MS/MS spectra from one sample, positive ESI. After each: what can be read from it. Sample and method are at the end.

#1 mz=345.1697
107.0855: 3
157.1014: 8 "C12H13+ (C8H12O5 lost)"
177.0548: 9 "C10H9O3+ (C10H16O2 lost)"
217.0863: 100 "C13H13O3+ (C7H12O2 lost)"
218.0893: 6
229.0862: 8 "C14H13O3+ (C6H12O2 lost)"
243.1019: 8 "C15H15O3+ (C5H10O2 lost)"
253.1589: 9 "C18H21O+ (C2H4O4 lost)"
299.1641: 14 "C19H23O3+ (CH2O2 lost)"
345.1701: 41 "precursor"
Annotation: Composition C20H25O5+; not identified further. Class: Prenol lipids. Retention 4.6 min.

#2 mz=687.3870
337.1774: 44 "C20H26NaO3+"
338.1800: 5
355.1884: 100 "C20H28NaO4+"
356.1916: 11
Annotation: Composition C40H56NaO8+; not identified further. Retention 4.6 min.

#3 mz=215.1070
56.9653: 3
91.0544: 3
105.0700: 100 "C8H9+ (C6H6O2 lost)"
106.0734: 4
109.0648: 4 "C7H9O+ (C7H6O lost)"
123.0442: 4
137.0599: 58 "C8H9O2+ (C6H6 lost)"
172.0826: 6
181.0886: 7
215.1069: 22 "precursor"
Annotation: Composition C14H15O2+; not identified further. Class: Stilbenes. Retention 4.6 min.

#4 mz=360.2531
95.0857: 5 "C7H11+"
195.1170: 13 "C15H15+ (C7H19NO3 lost)"
251.1799: 46 "C19H23+ (C3H11NO3 lost)"
252.1839: 4
269.1901: 100 "C19H25O+ (C3H9NO2 lost)"
270.1935: 14
283.1721: 5
297.1844: 12 "C20H25O2+ (C2H9NO lost)"
315.1956: 58 "C20H27O3+ (C2H7N lost)"
343.1875: 5
Annotation: Composition C22H34NO3+; not identified further. Retention 4.6 min.

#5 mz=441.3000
69.0703: 94 "C5H9+"
81.0700: 60 "C6H9+"
91.9139: 67
95.0857: 91 "C7H11+"
107.0857: 61 "C8H11+"
109.1012: 70 "C8H13+"
149.0961: 78 "C10H13O+"
395.2962: 69 "C27H39O2+ (CH2O2 lost)"
399.2852: 65
423.2920: 100 "C28H39O3+ (H2O lost)"
Annotation: Composition C28H41O4+; not identified further. Retention 4.6 min.

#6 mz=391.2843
107.0857: 19 "C8H11+"
133.1012: 16 "C10H13+"
145.1013: 17 "C11H13+"
147.1170: 15 "C11H15+"
159.1168: 29 "C12H15+"
161.1329: 18 "C12H17+"
337.2521: 24 "C24H33O+ (3 H2O lost)"
355.2633: 100 "C24H35O2+ (2 H2O lost)"
356.2663: 16
373.2749: 25 "C24H37O3+ (H2O lost)"
Annotation: Composition C24H39O4+; not identified further. Class: Steroids and steroid derivatives. Retention 4.7 min.

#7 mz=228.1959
67.0547: 34 "C5H7+ (C8H19NO2 lost)"
69.0703: 28 "C5H9+ (C8H17NO2 lost)"
81.0702: 51 "C6H9+ (C7H17NO2 lost)"
83.0859: 44 "C6H11+ (C7H15NO2 lost)"
95.0856: 100 "C7H11+ (C6H15NO2 lost)"
97.1014: 23 "C7H13+ (C6H13NO2 lost)"
109.1013: 66 "C8H13+ (C5H13NO2 lost)"
133.1012: 23 "C10H13+ (C3H13NO2 lost)"
147.0807: 29
175.1478: 54 "C13H19+ (2 H2O + NH3 lost)"
Annotation: Composition C13H26NO2+; not identified further. Retention 4.7 min.

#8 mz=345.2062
107.0856: 5 "C8H11+"
109.1014: 17 "C8H13+"
133.1012: 4 "C10H13+"
149.0965: 5 "C10H13O+ (C11H16O3 lost)"
165.0912: 31 "C10H13O2+ (C11H16O2 lost)"
189.0908: 24 "C12H13O2+ (C9H16O2 lost)"
189.1278: 5 "C13H17O+ (C8H12O3 lost)"
203.1069: 77 "C13H15O2+ (C8H14O2 lost)"
327.1952: 5 "C21H27O3+ (H2O lost)"
345.2062: 100 "precursor"
Annotation: Likely formula C21H28O4 ([M+H]+, ion C21H29O4+). Retention 4.7 min.
Candidates for C21H28O4 [M+H]+, with the chance of each: CC(=CCCC1(C)C=Cc2c(C)c(O)c(C)c(C)c2O1)CCC(=O)O (in silico): 0.15; not listed: 0.85

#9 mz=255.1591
57.0704: 8 "C4H9+ (C10H14O4 lost)"
109.1014: 19 "C8H13+ (C6H10O4 lost)"
137.0962: 7 "C9H13O+ (C5H10O3 lost)"
139.0755: 15 "C8H11O2+ (C6H12O2 lost)"
149.1326: 12 "C11H17+ (C3H6O4 lost)"
151.1485: 13 "C11H19+ (C3H4O4 lost)"
167.1433: 10 "C11H19O+ (C3H4O3 lost)"
191.1432: 6 "C13H19O+ (CH2O2 + H2O lost)"
195.1382: 100 "C12H19O2+ (C2H4O2 lost)"
255.1577: 7 "precursor"
Annotation: Composition C14H23O4+; not identified further. Retention 4.8 min.

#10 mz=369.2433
81.0703: 9 "C6H9+"
95.0856: 11 "C7H11+"
145.1009: 5 "C11H13+"
147.1169: 9 "C11H15+"
157.1017: 9 "C12H13+"
173.0965: 13 "C12H13O+ (C12H20O2 lost)"
175.1122: 18 "C12H15O+ (C12H18O2 lost)"
187.1119: 5 "C13H15O+ (C11H18O2 lost)"
351.2336: 16 "C24H31O2+ (H2O lost)"
369.2425: 100 "precursor"
Annotation: Composition C24H33O3+; not identified further. Class: Steroids and steroid derivatives. Retention 4.8 min.

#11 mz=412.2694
81.0701: 16 "C6H9+"
93.0701: 16 "C7H9+"
95.0856: 9 "C7H11+"
107.0856: 9 "C8H11+"
109.1013: 19 "C8H13+"
133.1017: 8 "C10H13+"
276.2322: 21 "C18H30NO+ (C4H8O5 lost)"
282.2428: 8 "C17H32NO2+ (C5H6O4 lost)"
294.2429: 100 "C18H32NO2+ (C4H6O4 lost)"
371.1849: 13
Annotation: Composition C22H38NO6+; not identified further. Retention 4.8 min.

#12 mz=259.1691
81.0701: 44 "C6H9+ (C11H14O2 lost)"
91.0546: 21 "C7H7+ (C10H16O2 lost)"
105.0700: 16 "C8H9+ (C9H14O2 lost)"
109.1014: 20 "C8H13+ (C9H10O2 lost)"
117.0703: 24 "C9H9+ (C8H14O2 lost)"
131.0858: 60 "C10H11+ (C7H12O2 lost)"
143.0859: 18 "C11H11+ (C6H12O2 lost)"
157.1012: 57 "C12H13+ (C5H10O2 lost)"
213.1642: 98 "C16H21+ (CH2O2 lost)"
259.1694: 100 "precursor"
Annotation: Composition C17H23O2+; not identified further. Retention 4.8 min.
Candidates for C17H22O2 [M+H]+, with the chance of each: CC1(C(=O)O)CCCC2(C)c3ccccc3CCC12: 0.14; not listed: 0.86

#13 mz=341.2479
81.0702: 12 "C6H9+"
105.0699: 23 "C8H9+"
119.0857: 13 "C9H11+"
121.1015: 12 "C9H13+"
133.1014: 11 "C10H13+"
145.1014: 27 "C11H13+ (C12H20O2 lost)"
147.1166: 11 "C11H15+ (C12H18O2 lost)"
159.1171: 22 "C12H15+ (C11H18O2 lost)"
323.2375: 24 "C23H31O+ (H2O lost)"
341.2464: 100 "precursor"
Annotation: Composition C23H33O2+; not identified further. Class: Steroids and steroid derivatives. Retention 4.8 min.

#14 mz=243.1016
55.0548: 4 "C4H7+ (C11H8O3 lost)"
91.0544: 5 "C7H7+ (C8H8O3 lost)"
102.0814: 5
131.0846: 4
215.1067: 9 "C14H15O2+ (CO lost)"
243.1020: 100 "precursor"
Annotation: Composition C15H15O3+; not identified further. Retention 4.8 min.
Candidates, with the chance of each: 4,8,10-trimethyl-8H-pyrano[3,2-g]chromen-2-one, Cc1cc(=O)oc2c(C)c3c(cc12)C=CC(C)O3 as [M+H]+: 0.12; 3,4-dimethyl-7-(3-oxobutan-2-yloxy)chromen-2-one, CC(=O)C(C)Oc1ccc2c(C)c(C)c(=O)oc2c1 as [M+H-H2O]+: 0.06; 5-(cyclopropylmethoxy)-2-(furan-3-yl)benzaldehyde, O=Cc1cc(OCC2CC2)ccc1-c1ccoc1 as [M+H]+: 0.03; not listed: 0.79

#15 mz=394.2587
109.1014: 8 "C8H13+"
267.1754: 7 "C19H23O+ (C3H13NO4 lost)"
285.1845: 100 "C19H25O2+ (C3H11NO3 lost)"
286.1891: 10
303.1968: 23 "C19H27O3+ (C3H9NO2 lost)"
313.1790: 10 "C20H25O3+ (C2H11NO2 lost)"
331.1912: 28 "C20H27O4+ (C2H9NO lost)"
349.2024: 33 "C20H29O5+ (C2H7N lost)"
353.1720: 55
394.2602: 9 "precursor"
Annotation: Likely formula C22H32O5 ([M+NH4]+, ion C22H36NO5+). Retention 4.9 min.
Candidates for C22H32O5 [M+NH4]+, with the chance of each: CCOC1C=C(CCC2(C)C(C)CCC3(C)C(C(=O)O)=CCCC32)C(=O)O1: 0.07; CCOC1OC(=O)C2=C1C1(C)CCC3C(C)(C(=O)O)CCCC3(C)C1CC2 (in silico): 0.04; CCOC12CC3C(CCC4C(C)(C(=O)O)CCCC34C)C(C)C1=CC(=O)O2 (in silico): 0.03; not listed: 0.86

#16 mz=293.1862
83.0859: 6 "C6H11+"
95.0493: 4
108.0809: 30 "C7H10N+ (C9H15NO3 lost)"
126.0916: 7 "C7H12NO+ (C9H13NO2 lost)"
150.0916: 12 "C9H12NO+ (C7H13NO2 lost)"
151.1120: 5 "C10H15O+ (C6H10N2O2 lost)"
168.1022: 100 "C9H14NO2+ (C7H11NO lost)"
169.1047: 5
275.1756: 5 "C16H23N2O2+ (H2O lost)"
Annotation: Composition C16H25N2O3+; not identified further. Retention 4.9 min.

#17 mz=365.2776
126.0526: 54 "C4H9NNaO2+"
149.0971: 4 "C10H13O+"
223.0483: 3
225.1630: 3
240.2328: 37 "C15H30NO+ (C4H8NNaO2 lost)"
262.2143: 55 "C15H29NNaO+ (C4H9NO2 lost)"
307.2720: 51 "C17H36N2NaO+ (C2H2O2 lost)"
308.2744: 3
325.7636: 3
365.2782: 100 "precursor"
Annotation: [M+Na]+ of C19H38N2O3: Lauramidopropyl betaine, CCCCCCCCCCCC(=O)NCCC[N+](C)(C)CC(=O)[O-], or an isomer much like it. Class: Carboxylic acids and derivatives. Retention 4.9 min.
Candidates for C19H38N2O3 [M+Na]+, with the chance of each: Lauramidopropyl betaine, CCCCCCCCCCCC(=O)NCCC[N+](C)(C)CC(=O)[O-]: 0.94; not listed: 0.06

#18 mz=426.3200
81.0702: 14 "C6H9+"
95.0855: 24 "C7H11+"
97.1014: 14 "C7H13+"
107.0857: 20 "C8H11+"
109.1013: 28 "C8H13+"
159.1172: 18 "C12H15+"
171.1169: 15 "C13H15+"
183.1170: 14 "C14H15+"
355.2638: 100 "C24H35O2+ (H9NO3 lost)"
373.2744: 31 "C24H37O3+ (2 H2O + NH3 lost)"
Annotation: Likely formula C24H40O5 ([M+NH4]+, ion C24H44NO5+). Class: Steroids and steroid derivatives. Retention 4.9 min.

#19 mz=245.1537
143.0855: 4 "C11H11+ (C5H10O2 lost)"
149.0964: 78 "C10H13O+ (C6H8O lost)"
187.1112: 4 "C13H15O+ (C3H6O lost)"
189.1280: 13 "C13H17O+ (C3H4O lost)"
199.1486: 6 "C15H19+ (CH2O2 lost)"
201.1277: 84 "C14H17O+ (C2H4O lost)"
203.1432: 32 "C14H19O+ (C2H2O lost)"
212.1213: 5
227.1439: 34 "C16H19O+ (H2O lost)"
245.1539: 100 "precursor"
Annotation: Composition C16H21O2+; not identified further. Class: Benzopyrans. Retention 5.0 min.

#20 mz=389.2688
105.0703: 23 "C8H9+"
119.0858: 20 "C9H11+"
121.1013: 30 "C9H13+"
147.1169: 70 "C11H15+"
165.1280: 20
193.1228: 100 "C12H17O2+ (C12H20O2 lost)"
335.2372: 24 "C24H31O+ (3 H2O lost)"
353.2473: 55 "C24H33O2+ (2 H2O lost)"
371.2609: 36
389.2695: 94 "precursor"
Annotation: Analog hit: Deoxycholic acid | CC(CCC(=O)O)C1CCC2C3CCC4CC(O)CCC4(C)C3CC(O)C12C | [M+H-H2O]+ | delta +13.9793 | +O -H2. That gives C24H37O4+. The formula is firmer than the structure. Retention 5.0 min.

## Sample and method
Organism: Rattus norvegicus
Instrument: Q Exactive
Preparation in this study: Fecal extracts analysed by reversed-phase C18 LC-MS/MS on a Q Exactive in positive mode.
Treatment: control diet
Material: feces
Setting: chronic disruption of rhythms
Data set: ONR Primary - Rat - fecal
Tags: ONR, Stool, metabolomics, sleep, GNPS
MassIVE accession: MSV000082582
